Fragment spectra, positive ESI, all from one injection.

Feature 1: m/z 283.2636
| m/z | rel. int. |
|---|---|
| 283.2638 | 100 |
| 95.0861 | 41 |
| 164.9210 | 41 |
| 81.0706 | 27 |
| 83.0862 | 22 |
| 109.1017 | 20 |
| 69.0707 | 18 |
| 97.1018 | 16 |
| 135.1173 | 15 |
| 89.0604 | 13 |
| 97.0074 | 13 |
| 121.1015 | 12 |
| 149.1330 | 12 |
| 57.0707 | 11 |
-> Likely formula C18H34O2 ([M+H]+, ion C18H35O2+). Confidence 0.92. It comes off at 304 s. CE 27.5.
Peak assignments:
57.0707 C4H9+
69.0707 C5H9+
81.0706 C6H9+
83.0862 C6H11+
95.0861 C7H11+ (C11H24O2 lost)
97.1018 C7H13+ (C11H22O2 lost)
109.1017 C8H13+ (C10H22O2 lost)
121.1015 C9H13+ (C9H22O2 lost)
135.1173 C10H15+ (C8H20O2 lost)
149.1330 C11H17+ (C7H18O2 lost)
283.2638 C18H35O2+ (precursor)

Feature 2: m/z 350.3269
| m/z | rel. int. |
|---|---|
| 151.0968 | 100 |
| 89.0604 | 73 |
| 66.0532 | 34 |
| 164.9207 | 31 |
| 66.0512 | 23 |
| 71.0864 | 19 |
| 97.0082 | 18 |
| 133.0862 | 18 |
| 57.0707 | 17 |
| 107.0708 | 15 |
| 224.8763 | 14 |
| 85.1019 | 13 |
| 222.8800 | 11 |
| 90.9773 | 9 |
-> Likely formula C19H40O4 ([M+NH4]+, ion C19H44NO4+). Confidence 0.92. It comes off at 304 s. CE 27.5.
Peak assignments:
57.0707 C4H9+
71.0864 C5H11+
85.1019 C6H13+
107.0708 C4H11O3+
151.0968 C6H15O4+ (C13H29N lost)
Chance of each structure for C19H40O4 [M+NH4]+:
2-[2-(2-tridecoxyethoxy)ethoxy]ethanol, CCCCCCCCCCCCCOCCOCCOCCO, p=0.49
2-[2-(2-tridecan-2-yloxyethoxy)ethoxy]ethanol, CCCCCCCCCCCC(C)OCCOCCOCCO, p=0.05
none of these, p=0.46

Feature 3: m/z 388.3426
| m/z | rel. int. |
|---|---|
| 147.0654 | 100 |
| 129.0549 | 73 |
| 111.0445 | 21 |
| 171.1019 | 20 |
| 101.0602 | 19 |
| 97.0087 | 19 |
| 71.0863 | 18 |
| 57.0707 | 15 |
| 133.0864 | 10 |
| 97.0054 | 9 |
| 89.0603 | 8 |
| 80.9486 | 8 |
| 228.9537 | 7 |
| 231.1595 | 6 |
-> Di(2-ethylhexyl) adipate, CCCCC(CC)COC(=O)CCCCC(=O)OCC(CC)CCCC; C22H42O4, [M+NH4]+. No standard was run. Likely class: Fatty Acyls. Confidence 0.90. It comes off at 306 s. CE 27.5.
Peak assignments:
57.0707 C4H9+ from *CCCC
71.0863 C5H11+
101.0602 C5H9O2+
111.0445 C6H7O2+
129.0549 C6H9O3+
147.0654 C6H11O4+
171.1019 C9H15O3+
231.1595 C12H23O4+ (C10H23N lost)
Chance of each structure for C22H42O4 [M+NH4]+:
Di(2-ethylhexyl) adipate, CCCCC(CC)COC(=O)CCCCC(=O)OCC(CC)CCCC, p=0.90
none of these, p=0.10

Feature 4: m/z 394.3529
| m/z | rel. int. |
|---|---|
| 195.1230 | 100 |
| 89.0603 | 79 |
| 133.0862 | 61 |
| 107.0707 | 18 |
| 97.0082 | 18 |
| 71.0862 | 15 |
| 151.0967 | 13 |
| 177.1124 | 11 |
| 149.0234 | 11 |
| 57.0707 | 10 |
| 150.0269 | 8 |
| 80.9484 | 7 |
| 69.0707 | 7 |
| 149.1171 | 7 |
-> Likely formula C21H44O5 ([M+NH4]+, ion C21H48NO5+). Confidence 0.94. It comes off at 307 s. CE 27.5.
Peak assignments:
57.0707 C4H9+
69.0707 C5H9+
71.0862 C5H11+
107.0707 C4H11O3+
149.1171 C7H17O3+
151.0967 C6H15O4+
195.1230 C8H19O5+ (C13H29N lost)
Chance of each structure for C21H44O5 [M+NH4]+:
2-[2-[2-(2-tridecoxyethoxy)ethoxy]ethoxy]ethanol, CCCCCCCCCCCCCOCCOCCOCCOCCO, p=0.13
2-[2-[2-(2-tridecan-7-yloxyethoxy)ethoxy]ethoxy]ethanol, CCCCCCC(CCCCCC)OCCOCCOCCOCCO, p=0.06
CCCCCCCCCCCC(C)OCCOCCOCCOCCO (in silico), p=0.04
none of these, p=0.77

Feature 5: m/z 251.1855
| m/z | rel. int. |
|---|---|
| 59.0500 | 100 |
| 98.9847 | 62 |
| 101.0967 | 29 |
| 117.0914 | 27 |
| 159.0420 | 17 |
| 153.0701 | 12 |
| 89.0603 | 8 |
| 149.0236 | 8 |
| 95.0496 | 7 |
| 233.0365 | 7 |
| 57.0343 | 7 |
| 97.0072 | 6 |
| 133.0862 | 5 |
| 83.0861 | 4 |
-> Likely formula C12H26O5 ([M+H]+, ion C12H27O5+). Likely class: Organooxygen compounds. Confidence 0.98. It comes off at 307 s. CE 27.5.
Peak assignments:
57.0343 C3H5O+ (C9H22O4 lost)
59.0500 C3H7O+ (C9H20O4 lost)
83.0861 C6H11+ (C6H16O5 lost)
89.0603 C4H9O2+ (C8H18O3 lost)
95.0496 C6H7O+ (C6H20O4 lost)
101.0967 C6H13O+ (C6H14O4 lost)
117.0914 C6H13O2+ (C6H14O3 lost)
133.0862 C6H13O3+ (C6H14O2 lost)
Chance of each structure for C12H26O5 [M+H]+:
Tetrapropylene glycol, CC(O)COC(C)COC(C)COC(C)CO, p=0.31
1-[2-[2-(2-hydroxypropoxy)propoxy]propoxy]propan-2-ol, CC(O)COCC(C)OCC(C)OCC(C)O, p=0.06
3-[3-[3-(3-hydroxypropoxy)propoxy]propoxy]propan-1-ol, OCCCOCCCOCCCOCCCO, p=0.05
CC(O)COC(C)COCC(C)OCC(C)O, p=0.03
none of these, p=0.55

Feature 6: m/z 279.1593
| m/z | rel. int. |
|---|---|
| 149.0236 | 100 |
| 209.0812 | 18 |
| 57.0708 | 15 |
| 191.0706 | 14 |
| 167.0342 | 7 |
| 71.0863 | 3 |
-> Likely formula C16H22O4 ([M+H]+, ion C16H23O4+). Likely class: Benzene and substituted derivatives. Confidence 0.96. It comes off at 311 s. CE 27.5.
Peak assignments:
57.0708 C4H9+
149.0236 C8H5O3+ (C8H18O lost)
167.0342 C8H7O4+ (C8H16 lost)
191.0706 C11H11O3+ (C5H12O lost)
209.0812 C11H13O4+ (C5H10 lost)
Chance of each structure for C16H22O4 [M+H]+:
2-O-pentan-2-yl 1-O-propyl benzene-1,2-dicarboxylate, CCCOC(=O)c1ccccc1C(=O)OC(C)CCC, p=0.06
Dibutyl phthalate, CCCCOC(=O)c1ccccc1C(=O)OCCCC, p=0.04
Diisobutyl phthalate, CC(C)COC(=O)c1ccccc1C(=O)OCC(C)C, p=0.03
none of these, p=0.87

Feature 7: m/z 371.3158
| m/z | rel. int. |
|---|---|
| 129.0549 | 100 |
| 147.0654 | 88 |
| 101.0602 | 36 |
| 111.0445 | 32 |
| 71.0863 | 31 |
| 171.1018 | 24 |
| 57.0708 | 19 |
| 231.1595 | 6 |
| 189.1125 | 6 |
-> Formula C22H42O4, ion [M+H]+. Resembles Di(2-ethylhexyl) adipate (CCCCC(CC)COC(=O)CCCCC(=O)OCC(CC)CCCC) but not peak for peak; possibly an isomer. (Lipids and lipid-like molecules > Fatty Acyls). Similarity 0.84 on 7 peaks. It comes off at 314 s. CE 27.5.
Peak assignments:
57.0708 C4H9+
71.0863 C5H11+
101.0602 C5H9O2+
111.0445 C6H7O2+
129.0549 C6H9O3+
147.0654 C6H11O4+

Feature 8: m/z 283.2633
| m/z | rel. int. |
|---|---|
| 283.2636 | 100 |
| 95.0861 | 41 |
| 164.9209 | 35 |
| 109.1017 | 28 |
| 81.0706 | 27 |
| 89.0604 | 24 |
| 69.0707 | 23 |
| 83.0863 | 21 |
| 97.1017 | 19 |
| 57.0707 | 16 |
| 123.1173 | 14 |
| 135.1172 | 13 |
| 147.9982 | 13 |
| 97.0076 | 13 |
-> Likely formula C18H34O2 ([M+H]+, ion C18H35O2+). Confidence 0.91. It comes off at 316 s. CE 27.5.
Peak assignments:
57.0707 C4H9+
69.0707 C5H9+
81.0706 C6H9+
83.0863 C6H11+
95.0861 C7H11+ (C11H24O2 lost)
97.1017 C7H13+ (C11H22O2 lost)
109.1017 C8H13+ (C10H22O2 lost)
123.1173 C9H15+ (C9H20O2 lost)
135.1172 C10H15+ (C8H20O2 lost)
283.2636 C18H35O2+ (precursor)

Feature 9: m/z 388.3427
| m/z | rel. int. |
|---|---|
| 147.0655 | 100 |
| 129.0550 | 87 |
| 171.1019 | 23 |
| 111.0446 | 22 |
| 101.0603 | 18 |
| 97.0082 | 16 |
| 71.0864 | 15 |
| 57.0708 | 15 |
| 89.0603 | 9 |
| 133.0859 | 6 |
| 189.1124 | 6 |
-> Composition C22H46NO4+; not identified further. Confidence 1.00. It comes off at 317 s. CE 27.5.
Peak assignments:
57.0708 C4H9+
71.0864 C5H11+
101.0603 C5H9O2+
111.0446 C6H7O2+
129.0550 C6H9O3+
147.0655 C6H11O4+
171.1019 C9H15O3+
189.1124 C9H17O4+ (C13H29N lost)

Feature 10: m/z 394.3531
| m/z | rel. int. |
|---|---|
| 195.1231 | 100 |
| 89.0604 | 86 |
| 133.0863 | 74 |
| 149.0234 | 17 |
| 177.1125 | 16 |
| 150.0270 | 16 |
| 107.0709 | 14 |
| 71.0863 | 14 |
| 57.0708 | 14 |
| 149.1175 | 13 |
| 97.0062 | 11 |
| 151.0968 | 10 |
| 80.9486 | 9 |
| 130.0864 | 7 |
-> Likely formula C21H44O5 ([M+NH4]+, ion C21H48NO5+). Confidence 0.94. It comes off at 318 s. CE 27.5.
Peak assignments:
57.0708 C4H9+
71.0863 C5H11+
107.0709 C4H11O3+
149.1175 C7H17O3+
151.0968 C6H15O4+
195.1231 C8H19O5+ (C13H29N lost)
Chance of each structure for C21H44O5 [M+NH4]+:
2-[2-[2-(2-tridecoxyethoxy)ethoxy]ethoxy]ethanol, CCCCCCCCCCCCCOCCOCCOCCOCCO, p=0.13
2-[2-[2-(2-tridecan-7-yloxyethoxy)ethoxy]ethoxy]ethanol, CCCCCCC(CCCCCC)OCCOCCOCCOCCO, p=0.06
CCCCCCCCCCCC(C)OCCOCCOCCOCCO (in silico), p=0.04
none of these, p=0.77

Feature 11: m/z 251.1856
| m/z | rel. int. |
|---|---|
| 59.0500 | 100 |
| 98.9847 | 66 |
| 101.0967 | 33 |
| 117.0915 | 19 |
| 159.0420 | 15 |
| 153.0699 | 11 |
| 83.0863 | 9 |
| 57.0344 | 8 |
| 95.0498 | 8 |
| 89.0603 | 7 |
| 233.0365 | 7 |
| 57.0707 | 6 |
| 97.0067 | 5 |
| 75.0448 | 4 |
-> Likely formula C12H26O5 ([M+H]+, ion C12H27O5+). Likely class: Organooxygen compounds. Confidence 0.98. It comes off at 318 s. CE 27.5.
Peak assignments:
57.0344 C3H5O+ (C9H22O4 lost)
57.0707 C4H9+ (C8H18O5 lost)
59.0500 C3H7O+ (C9H20O4 lost)
75.0448 C3H7O2+ (C9H20O3 lost)
83.0863 C6H11+ (C6H16O5 lost)
89.0603 C4H9O2+ (C8H18O3 lost)
95.0498 C6H7O+ (C6H20O4 lost)
101.0967 C6H13O+ (C6H14O4 lost)
117.0915 C6H13O2+ (C6H14O3 lost)
Chance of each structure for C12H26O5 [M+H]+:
Tetrapropylene glycol, CC(O)COC(C)COC(C)COC(C)CO, p=0.31
1-[2-[2-(2-hydroxypropoxy)propoxy]propoxy]propan-2-ol, CC(O)COCC(C)OCC(C)OCC(C)O, p=0.06
3-[3-[3-(3-hydroxypropoxy)propoxy]propoxy]propan-1-ol, OCCCOCCCOCCCOCCCO, p=0.05
CC(O)COC(C)COCC(C)OCC(C)O, p=0.03
none of these, p=0.55

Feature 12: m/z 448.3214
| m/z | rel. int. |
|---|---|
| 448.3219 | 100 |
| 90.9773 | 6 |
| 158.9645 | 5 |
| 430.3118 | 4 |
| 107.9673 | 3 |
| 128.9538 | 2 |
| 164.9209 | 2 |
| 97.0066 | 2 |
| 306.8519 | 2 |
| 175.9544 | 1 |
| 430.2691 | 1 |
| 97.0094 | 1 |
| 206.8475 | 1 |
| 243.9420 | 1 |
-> Unknown. It comes off at 318 s. CE 27.5.

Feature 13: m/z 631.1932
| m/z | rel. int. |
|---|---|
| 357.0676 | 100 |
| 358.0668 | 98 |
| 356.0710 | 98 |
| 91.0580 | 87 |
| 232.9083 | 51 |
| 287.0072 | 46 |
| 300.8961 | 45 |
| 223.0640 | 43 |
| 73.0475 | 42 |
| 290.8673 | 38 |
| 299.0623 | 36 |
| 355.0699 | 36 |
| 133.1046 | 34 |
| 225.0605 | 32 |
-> No annotation. It comes off at 321 s. CE 27.5.

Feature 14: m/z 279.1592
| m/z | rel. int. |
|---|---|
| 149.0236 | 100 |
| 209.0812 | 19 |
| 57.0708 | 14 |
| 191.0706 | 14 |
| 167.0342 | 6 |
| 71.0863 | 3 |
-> Likely formula C16H22O4 ([M+H]+, ion C16H23O4+). Likely class: Benzene and substituted derivatives. Confidence 0.96. It comes off at 322 s. CE 27.5.
Peak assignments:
57.0708 C4H9+
149.0236 C8H5O3+ (C8H18O lost)
167.0342 C8H7O4+ (C8H16 lost)
191.0706 C11H11O3+ (C5H12O lost)
209.0812 C11H13O4+ (C5H10 lost)
Chance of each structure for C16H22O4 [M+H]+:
2-O-pentan-2-yl 1-O-propyl benzene-1,2-dicarboxylate, CCCOC(=O)c1ccccc1C(=O)OC(C)CCC, p=0.06
Dibutyl phthalate, CCCCOC(=O)c1ccccc1C(=O)OCCCC, p=0.04
Diisobutyl phthalate, CC(C)COC(=O)c1ccccc1C(=O)OCC(C)C, p=0.03
none of these, p=0.87

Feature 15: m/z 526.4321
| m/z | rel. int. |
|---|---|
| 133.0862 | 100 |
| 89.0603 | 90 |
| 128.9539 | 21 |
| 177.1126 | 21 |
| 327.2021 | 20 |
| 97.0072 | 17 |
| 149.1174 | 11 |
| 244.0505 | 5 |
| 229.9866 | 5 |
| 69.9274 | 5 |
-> Likely formula C27H56O8 ([M+NH4]+, ion C27H60NO8+). Likely class: Organooxygen compounds. Confidence 0.92. It comes off at 324 s. CE 27.5.
Peak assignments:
149.1174 C7H17O3+
327.2021 C14H31O8+ (C13H29N lost)
Chance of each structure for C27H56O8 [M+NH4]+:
CCCCCCCCCCCCCOCCOCCOCCOCCOCCOCCOCCO, p=0.27
CC(C)CCCCCCCCCCOCCOCCOCCOCCOCCOCCOCCO, p=0.07
CCCCCCCCCCCC(C)OCCOCCOCCOCCOCCOCCOCCO (in silico), p=0.04
none of these, p=0.62

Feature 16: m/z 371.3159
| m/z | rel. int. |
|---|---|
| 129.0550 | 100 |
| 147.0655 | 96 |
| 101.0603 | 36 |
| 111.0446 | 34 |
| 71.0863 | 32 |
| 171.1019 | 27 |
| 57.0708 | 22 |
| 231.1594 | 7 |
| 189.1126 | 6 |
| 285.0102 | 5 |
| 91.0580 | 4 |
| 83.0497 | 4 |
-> [M+H]+ of C22H42O4. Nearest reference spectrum Di(2-ethylhexyl) adipate, C(CC)(CCCC)COC(=O)CCCCC(=O)OCC(CC)CCCC; the fit is partial, so an isomer is as likely. Class: Lipids and lipid-like molecules / Fatty Acyls. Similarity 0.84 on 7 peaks. It comes off at 325 s. CE 27.5.
Peak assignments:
57.0708 C4H9+
71.0863 C5H11+
101.0603 C5H9O2+
111.0446 C6H7O2+
129.0550 C6H9O3+
147.0655 C6H11O4+

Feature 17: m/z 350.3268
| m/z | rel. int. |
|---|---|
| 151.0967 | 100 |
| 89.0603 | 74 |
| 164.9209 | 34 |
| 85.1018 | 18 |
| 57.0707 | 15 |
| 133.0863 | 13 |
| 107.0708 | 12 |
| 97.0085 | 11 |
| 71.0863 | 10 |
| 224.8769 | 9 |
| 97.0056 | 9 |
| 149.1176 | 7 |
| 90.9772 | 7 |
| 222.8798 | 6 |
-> Likely formula C19H40O4 ([M+NH4]+, ion C19H44NO4+). Likely class: Organooxygen compounds. Confidence 0.92. It comes off at 326 s. CE 27.5.
Peak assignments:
57.0707 C4H9+
71.0863 C5H11+
85.1018 C6H13+
107.0708 C4H11O3+
149.1176 C7H17O3+
151.0967 C6H15O4+ (C13H29N lost)
Chance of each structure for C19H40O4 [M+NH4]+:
2-[2-(2-tridecoxyethoxy)ethoxy]ethanol, CCCCCCCCCCCCCOCCOCCOCCO, p=0.49
2-[2-(2-tridecan-2-yloxyethoxy)ethoxy]ethanol, CCCCCCCCCCCC(C)OCCOCCOCCO, p=0.05
none of these, p=0.46

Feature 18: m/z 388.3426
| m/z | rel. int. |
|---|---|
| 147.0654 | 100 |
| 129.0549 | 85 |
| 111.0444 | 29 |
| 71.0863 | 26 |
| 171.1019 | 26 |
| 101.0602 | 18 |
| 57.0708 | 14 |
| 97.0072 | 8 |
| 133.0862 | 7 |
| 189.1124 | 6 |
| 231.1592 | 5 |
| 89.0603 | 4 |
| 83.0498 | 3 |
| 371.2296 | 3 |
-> Di(2-ethylhexyl) adipate, CCCCC(CC)COC(=O)CCCCC(=O)OCC(CC)CCCC; C22H42O4, [M+NH4]+. No standard was run. Likely class: Fatty Acyls. Confidence 0.91. It comes off at 328 s. CE 27.5.
Peak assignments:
57.0708 C4H9+ from *CCCC
71.0863 C5H11+
101.0602 C5H9O2+
111.0444 C6H7O2+
129.0549 C6H9O3+
147.0654 C6H11O4+
171.1019 C9H15O3+
189.1124 C9H17O4+ (C13H29N lost)
231.1592 C12H23O4+ (C10H23N lost)
Chance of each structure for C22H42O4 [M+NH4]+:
Di(2-ethylhexyl) adipate, CCCCC(CC)COC(=O)CCCCC(=O)OCC(CC)CCCC, p=0.91
none of these, p=0.09

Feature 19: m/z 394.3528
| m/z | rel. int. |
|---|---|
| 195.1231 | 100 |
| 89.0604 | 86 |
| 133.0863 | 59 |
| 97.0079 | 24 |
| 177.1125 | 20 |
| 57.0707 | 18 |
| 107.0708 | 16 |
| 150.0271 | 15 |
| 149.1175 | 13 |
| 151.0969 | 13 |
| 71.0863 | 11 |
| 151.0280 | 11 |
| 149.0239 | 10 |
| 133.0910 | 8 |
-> Likely formula C21H44O5 ([M+NH4]+, ion C21H48NO5+). Likely class: Organooxygen compounds. Confidence 0.94. It comes off at 329 s. CE 27.5.
Peak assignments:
57.0707 C4H9+
71.0863 C5H11+
107.0708 C4H11O3+
149.1175 C7H17O3+
151.0969 C6H15O4+
195.1231 C8H19O5+ (C13H29N lost)
Chance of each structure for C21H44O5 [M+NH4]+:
2-[2-[2-(2-tridecoxyethoxy)ethoxy]ethoxy]ethanol, CCCCCCCCCCCCCOCCOCCOCCOCCO, p=0.13
2-[2-[2-(2-tridecan-7-yloxyethoxy)ethoxy]ethoxy]ethanol, CCCCCCC(CCCCCC)OCCOCCOCCOCCO, p=0.06
CCCCCCCCCCCC(C)OCCOCCOCCOCCO (in silico), p=0.04
none of these, p=0.77

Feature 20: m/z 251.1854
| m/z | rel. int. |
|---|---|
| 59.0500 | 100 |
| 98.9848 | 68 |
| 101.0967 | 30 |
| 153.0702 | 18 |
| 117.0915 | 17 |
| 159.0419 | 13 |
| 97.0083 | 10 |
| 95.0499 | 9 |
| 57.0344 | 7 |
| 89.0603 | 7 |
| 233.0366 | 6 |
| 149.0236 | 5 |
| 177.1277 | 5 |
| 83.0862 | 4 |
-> Likely formula C12H26O5 ([M+H]+, ion C12H27O5+). Confidence 0.97. It comes off at 329 s. CE 27.5.
Peak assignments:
57.0344 C3H5O+ (C9H22O4 lost)
59.0500 C3H7O+ (C9H20O4 lost)
83.0862 C6H11+ (C6H16O5 lost)
89.0603 C4H9O2+ (C8H18O3 lost)
95.0499 C6H7O+ (C6H20O4 lost)
101.0967 C6H13O+ (C6H14O4 lost)
117.0915 C6H13O2+ (C6H14O3 lost)
Chance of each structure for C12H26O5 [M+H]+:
Tetrapropylene glycol, CC(O)COC(C)COC(C)COC(C)CO, p=0.31
1-[2-[2-(2-hydroxypropoxy)propoxy]propoxy]propan-2-ol, CC(O)COCC(C)OCC(C)OCC(C)O, p=0.06
3-[3-[3-(3-hydroxypropoxy)propoxy]propoxy]propan-1-ol, OCCCOCCCOCCCOCCCO, p=0.05
CC(O)COC(C)COCC(C)OCC(C)O, p=0.03
none of these, p=0.55

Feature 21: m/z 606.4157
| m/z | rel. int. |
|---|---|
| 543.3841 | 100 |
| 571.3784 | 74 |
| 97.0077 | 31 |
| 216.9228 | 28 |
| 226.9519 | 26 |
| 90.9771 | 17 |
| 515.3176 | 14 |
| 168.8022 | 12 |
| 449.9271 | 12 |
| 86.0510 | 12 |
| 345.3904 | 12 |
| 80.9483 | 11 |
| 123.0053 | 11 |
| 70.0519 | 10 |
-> Not annotated. It comes off at 330 s. CE 27.5.

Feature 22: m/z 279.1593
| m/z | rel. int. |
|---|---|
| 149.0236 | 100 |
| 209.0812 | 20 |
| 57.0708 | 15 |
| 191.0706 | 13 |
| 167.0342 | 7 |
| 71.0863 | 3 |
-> Likely formula C16H22O4 ([M+H]+, ion C16H23O4+). Likely class: Benzene and substituted derivatives. Confidence 0.96. It comes off at 333 s. CE 27.5.
Peak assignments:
57.0708 C4H9+
149.0236 C8H5O3+ (C8H18O lost)
167.0342 C8H7O4+ (C8H16 lost)
191.0706 C11H11O3+ (C5H12O lost)
209.0812 C11H13O4+ (C5H10 lost)
Chance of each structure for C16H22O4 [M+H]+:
2-O-pentan-2-yl 1-O-propyl benzene-1,2-dicarboxylate, CCCOC(=O)c1ccccc1C(=O)OC(C)CCC, p=0.06
Dibutyl phthalate, CCCCOC(=O)c1ccccc1C(=O)OCCCC, p=0.04
Diisobutyl phthalate, CC(C)COC(=O)c1ccccc1C(=O)OCC(C)C, p=0.03
none of these, p=0.87

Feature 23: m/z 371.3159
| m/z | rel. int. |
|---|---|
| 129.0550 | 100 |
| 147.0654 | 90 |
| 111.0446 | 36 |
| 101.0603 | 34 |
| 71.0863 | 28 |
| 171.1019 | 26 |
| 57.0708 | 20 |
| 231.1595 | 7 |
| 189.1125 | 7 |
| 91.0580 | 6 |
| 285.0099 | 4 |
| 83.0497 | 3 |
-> Formula C22H42O4, ion [M+H]+. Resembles Di(2-ethylhexyl) adipate (C(OC(=O)CCCCC(=O)OCC(CC)CCCC)C(CC)CCCC) but not peak for peak; possibly an isomer. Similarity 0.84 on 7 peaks. It comes off at 336 s. CE 27.5.
Peak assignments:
57.0708 C4H9+
71.0863 C5H11+
101.0603 C5H9O2+
111.0446 C6H7O2+
129.0550 C6H9O3+
147.0654 C6H11O4+

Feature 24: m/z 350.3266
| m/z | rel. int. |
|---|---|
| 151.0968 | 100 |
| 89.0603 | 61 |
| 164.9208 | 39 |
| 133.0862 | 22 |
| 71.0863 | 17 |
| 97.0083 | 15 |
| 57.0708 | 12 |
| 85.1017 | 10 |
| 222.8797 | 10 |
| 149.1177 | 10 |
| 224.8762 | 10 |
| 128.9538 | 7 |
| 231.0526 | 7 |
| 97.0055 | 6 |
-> Likely formula C19H40O4 ([M+NH4]+, ion C19H44NO4+). Confidence 0.92. It comes off at 338 s. CE 27.5.
Peak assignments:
57.0708 C4H9+
71.0863 C5H11+
85.1017 C6H13+
149.1177 C7H17O3+
151.0968 C6H15O4+ (C13H29N lost)
Chance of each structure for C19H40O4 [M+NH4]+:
2-[2-(2-tridecoxyethoxy)ethoxy]ethanol, CCCCCCCCCCCCCOCCOCCOCCO, p=0.49
2-[2-(2-tridecan-2-yloxyethoxy)ethoxy]ethanol, CCCCCCCCCCCC(C)OCCOCCOCCO, p=0.05
none of these, p=0.46

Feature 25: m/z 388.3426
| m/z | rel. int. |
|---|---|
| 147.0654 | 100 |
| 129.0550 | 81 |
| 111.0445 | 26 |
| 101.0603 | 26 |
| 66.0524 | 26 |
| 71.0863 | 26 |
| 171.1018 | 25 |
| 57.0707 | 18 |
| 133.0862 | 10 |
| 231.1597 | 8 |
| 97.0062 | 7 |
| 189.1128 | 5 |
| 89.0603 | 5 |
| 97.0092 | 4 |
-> Di(2-ethylhexyl) adipate, CCCCC(CC)COC(=O)CCCCC(=O)OCC(CC)CCCC; C22H42O4, [M+NH4]+. No standard was run. Confidence 0.90. It comes off at 338 s. CE 27.5.
Peak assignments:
57.0707 C4H9+ from *CCCC
71.0863 C5H11+
101.0603 C5H9O2+
111.0445 C6H7O2+
129.0550 C6H9O3+
147.0654 C6H11O4+
171.1018 C9H15O3+
189.1128 C9H17O4+ (C13H29N lost)
231.1597 C12H23O4+ (C10H23N lost)
Chance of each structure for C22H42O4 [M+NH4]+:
Di(2-ethylhexyl) adipate, CCCCC(CC)COC(=O)CCCCC(=O)OCC(CC)CCCC, p=0.90
none of these, p=0.10

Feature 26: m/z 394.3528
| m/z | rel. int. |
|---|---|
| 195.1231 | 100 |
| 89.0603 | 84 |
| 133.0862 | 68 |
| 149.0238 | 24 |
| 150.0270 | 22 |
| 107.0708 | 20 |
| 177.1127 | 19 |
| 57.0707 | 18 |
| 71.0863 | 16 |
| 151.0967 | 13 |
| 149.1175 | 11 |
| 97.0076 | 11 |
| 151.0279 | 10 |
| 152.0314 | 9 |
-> Likely formula C21H44O5 ([M+NH4]+, ion C21H48NO5+). Likely class: Organooxygen compounds. Confidence 0.93. It comes off at 339 s. CE 27.5.
Peak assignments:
57.0707 C4H9+
71.0863 C5H11+
107.0708 C4H11O3+
149.1175 C7H17O3+
151.0967 C6H15O4+
195.1231 C8H19O5+ (C13H29N lost)
Chance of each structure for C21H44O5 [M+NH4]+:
2-[2-[2-(2-tridecoxyethoxy)ethoxy]ethoxy]ethanol, CCCCCCCCCCCCCOCCOCCOCCOCCO, p=0.13
2-[2-[2-(2-tridecan-7-yloxyethoxy)ethoxy]ethoxy]ethanol, CCCCCCC(CCCCCC)OCCOCCOCCOCCO, p=0.06
CCCCCCCCCCCC(C)OCCOCCOCCOCCO (in silico), p=0.04
none of these, p=0.77

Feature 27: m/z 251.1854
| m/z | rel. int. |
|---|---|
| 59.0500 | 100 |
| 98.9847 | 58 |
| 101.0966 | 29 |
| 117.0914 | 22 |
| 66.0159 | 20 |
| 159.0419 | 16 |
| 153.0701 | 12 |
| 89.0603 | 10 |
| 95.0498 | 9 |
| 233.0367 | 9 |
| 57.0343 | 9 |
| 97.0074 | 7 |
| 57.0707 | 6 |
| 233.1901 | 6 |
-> Likely formula C12H26O5 ([M+H]+, ion C12H27O5+). Likely class: Organooxygen compounds. Confidence 0.97. It comes off at 340 s. CE 27.5.
Peak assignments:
57.0343 C3H5O+ (C9H22O4 lost)
57.0707 C4H9+ (C8H18O5 lost)
59.0500 C3H7O+ (C9H20O4 lost)
89.0603 C4H9O2+ (C8H18O3 lost)
95.0498 C6H7O+ (C6H20O4 lost)
101.0966 C6H13O+ (C6H14O4 lost)
117.0914 C6H13O2+ (C6H14O3 lost)
Chance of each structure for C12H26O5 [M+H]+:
Tetrapropylene glycol, CC(O)COC(C)COC(C)COC(C)CO, p=0.31
1-[2-[2-(2-hydroxypropoxy)propoxy]propoxy]propan-2-ol, CC(O)COCC(C)OCC(C)OCC(C)O, p=0.06
3-[3-[3-(3-hydroxypropoxy)propoxy]propoxy]propan-1-ol, OCCCOCCCOCCCOCCCO, p=0.05
CC(O)COC(C)COCC(C)OCC(C)O, p=0.03
none of these, p=0.55

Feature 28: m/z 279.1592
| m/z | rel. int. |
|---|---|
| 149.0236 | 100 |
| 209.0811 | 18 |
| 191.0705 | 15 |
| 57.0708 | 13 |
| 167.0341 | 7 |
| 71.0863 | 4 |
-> Likely formula C16H22O4 ([M+H]+, ion C16H23O4+). Likely class: Benzene and substituted derivatives. Confidence 0.96. It comes off at 344 s. CE 27.5.
Peak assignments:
57.0708 C4H9+
149.0236 C8H5O3+ (C8H18O lost)
167.0341 C8H7O4+ (C8H16 lost)
191.0705 C11H11O3+ (C5H12O lost)
209.0811 C11H13O4+ (C5H10 lost)
Chance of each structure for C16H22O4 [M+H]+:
2-O-pentan-2-yl 1-O-propyl benzene-1,2-dicarboxylate, CCCOC(=O)c1ccccc1C(=O)OC(C)CCC, p=0.06
Dibutyl phthalate, CCCCOC(=O)c1ccccc1C(=O)OCCCC, p=0.04
Diisobutyl phthalate, CC(C)COC(=O)c1ccccc1C(=O)OCC(C)C, p=0.03
none of these, p=0.87

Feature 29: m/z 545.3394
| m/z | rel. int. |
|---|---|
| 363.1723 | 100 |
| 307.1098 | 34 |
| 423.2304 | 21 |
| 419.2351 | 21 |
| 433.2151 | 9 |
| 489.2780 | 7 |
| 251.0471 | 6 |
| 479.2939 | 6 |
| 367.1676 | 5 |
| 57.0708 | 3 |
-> Precursor ion composition C32H50O5P+; no structure assigned. It comes off at 344 s. CE 27.5.
Peak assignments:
251.0471 C12H12O4P+
307.1098 C16H20O4P+
363.1723 C20H28O4P+ (C12H22O lost)
367.1676 C19H28O5P+ (C13H22 lost)
419.2351 C24H36O4P+ (C8H14O lost)
423.2304 C23H36O5P+ (C9H14 lost)
433.2151 C24H34O5P+ (C8H16 lost)
479.2939 C27H44O5P+ (C5H6 lost)
489.2780 C28H42O5P+ (C4H8 lost)

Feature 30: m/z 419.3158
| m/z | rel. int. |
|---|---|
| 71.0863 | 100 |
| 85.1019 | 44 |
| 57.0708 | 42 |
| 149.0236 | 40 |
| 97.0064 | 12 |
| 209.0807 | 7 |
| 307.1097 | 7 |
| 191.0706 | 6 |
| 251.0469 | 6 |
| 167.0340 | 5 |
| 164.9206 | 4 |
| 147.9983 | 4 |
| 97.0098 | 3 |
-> No confident match or formula. It comes off at 350 s. CE 27.5.

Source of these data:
Source: Homo sapiens
MS platform: Thermo Q Exactive Orbitrap
Time: day 6
Material: Adipocyte spheroids
Method: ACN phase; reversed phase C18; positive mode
Strain: TERT-hWA
Treatment: adipogenic differentiation cocktail
Extract: ACN phase
Study: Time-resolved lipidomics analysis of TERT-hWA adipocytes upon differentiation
